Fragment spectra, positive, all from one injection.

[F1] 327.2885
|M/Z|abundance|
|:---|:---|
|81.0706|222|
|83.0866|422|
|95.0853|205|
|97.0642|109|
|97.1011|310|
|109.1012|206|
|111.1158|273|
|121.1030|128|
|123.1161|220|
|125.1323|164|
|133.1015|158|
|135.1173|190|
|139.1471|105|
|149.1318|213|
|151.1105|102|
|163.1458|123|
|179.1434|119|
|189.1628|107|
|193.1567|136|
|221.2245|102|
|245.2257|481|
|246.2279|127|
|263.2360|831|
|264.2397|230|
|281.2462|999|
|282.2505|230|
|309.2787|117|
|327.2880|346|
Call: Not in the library, but it fragments like FA 18:2 ethyl ester offset by +18.0106 = +H2O. That gives C20H39O3+. Likely change: water added: a hydrated form, or a less dehydrated ion of the same compound. Treat the relationship as a lead only. Retention time: 577 s.
Annotated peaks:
  81.0706 C6H9+
  95.0853 C7H11+
  97.0642 C6H9O+
  97.1011 C7H13+
  109.1012 C8H13+
  111.1158 C8H15+
  123.1161 C9H15+
  125.1323 C9H17+
  133.1015 C10H13+ loss of C10H26O3
  135.1173 C10H15+ loss of C10H24O3
  149.1318 C11H17+ loss of C9H22O3
  151.1105 C10H15O+ loss of C10H24O2
  179.1434 C12H19O+ loss of C8H20O2
  221.2245 C16H29+ loss of C4H10O3
  245.2257 C18H29+ loss of C2H10O3
  263.2360 C18H31O+ loss of C2H8O2
  281.2462 C18H33O2+ loss of C2H6O
  309.2787 C20H37O2+ loss of H2O
  327.2880 precursor

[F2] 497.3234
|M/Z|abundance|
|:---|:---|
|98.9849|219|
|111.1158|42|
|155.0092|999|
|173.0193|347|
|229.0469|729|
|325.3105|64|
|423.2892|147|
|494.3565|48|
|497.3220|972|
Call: Lipid LPG O-18:1 (C24H49O8P, [M+H]+); chains and positions are not fixed. Retention time: 578 s.
Annotated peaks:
  98.9849 H4O4P+
  111.1158 C8H15+
  155.0092 C3H8O5P+
  229.0469 C6H14O7P+
  325.3105 C21H41O2+ loss of C3H9O6P
  497.3220 precursor

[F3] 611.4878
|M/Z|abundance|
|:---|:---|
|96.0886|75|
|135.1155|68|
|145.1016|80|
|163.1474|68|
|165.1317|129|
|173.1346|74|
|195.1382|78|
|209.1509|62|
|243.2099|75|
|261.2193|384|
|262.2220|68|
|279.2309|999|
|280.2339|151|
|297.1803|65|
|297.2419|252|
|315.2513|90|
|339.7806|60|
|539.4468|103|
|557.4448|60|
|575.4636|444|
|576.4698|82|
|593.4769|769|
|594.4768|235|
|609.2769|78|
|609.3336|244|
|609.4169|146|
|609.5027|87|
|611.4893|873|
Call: Best ion formula, uncertain: C36H67O7+. Retention time: 601 s.
Annotated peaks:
  135.1155 C10H15+
  145.1016 C11H13+
  163.1474 C12H19+
  195.1382 C12H19O2+
  243.2099 C18H27+
  261.2193 C18H29O+
  279.2309 C18H31O2+
  297.2419 C18H33O3+
  315.2513 C18H35O4+
  539.4468 C36H59O3+ loss of H8O4
  575.4636 C36H63O5+ loss of 2 H2O
  593.4769 C36H65O6+ loss of H2O
  611.4893 precursor

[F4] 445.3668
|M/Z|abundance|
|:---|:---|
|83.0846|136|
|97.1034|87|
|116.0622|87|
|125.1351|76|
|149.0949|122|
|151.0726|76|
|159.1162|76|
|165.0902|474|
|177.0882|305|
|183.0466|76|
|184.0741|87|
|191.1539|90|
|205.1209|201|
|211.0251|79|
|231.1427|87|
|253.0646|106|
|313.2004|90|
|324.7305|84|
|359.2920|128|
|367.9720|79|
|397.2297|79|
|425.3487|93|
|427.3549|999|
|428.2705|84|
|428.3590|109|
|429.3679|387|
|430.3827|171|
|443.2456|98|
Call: Composition C29H49O3+; not identified further. Retention time: 606 s.
Annotated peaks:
  83.0846 C6H11+
  149.0949 C10H13O+
  159.1162 C12H15+
  165.0902 C10H13O2+
  205.1209 C13H17O2+
  359.2920 C24H39O2+ loss of C5H10O
  427.3549 C29H47O2+ loss of H2O

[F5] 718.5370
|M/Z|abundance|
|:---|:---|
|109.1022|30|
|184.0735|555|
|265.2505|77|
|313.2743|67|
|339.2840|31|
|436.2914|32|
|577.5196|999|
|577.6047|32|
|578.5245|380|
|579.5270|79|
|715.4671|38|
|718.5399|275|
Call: Composition C39H77NO8P+; not identified further. Retention time: 699 s.
Annotated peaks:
  184.0735 C5H15NO4P+
  265.2505 C18H33O+
  313.2743 C19H37O3+
  577.5196 C37H69O4+ loss of C2H8NO4P

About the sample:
Species: Mus musculus
Instrument: maXis
Strain: C57Bl/6
Treatment: normal chow diet
Health: NASH, lean
Extract: ethanol-water (9:1)
Time: 6 months
Material: feces
Method: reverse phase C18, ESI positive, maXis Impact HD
Antibiotics: none
Genotype: wild type
Project: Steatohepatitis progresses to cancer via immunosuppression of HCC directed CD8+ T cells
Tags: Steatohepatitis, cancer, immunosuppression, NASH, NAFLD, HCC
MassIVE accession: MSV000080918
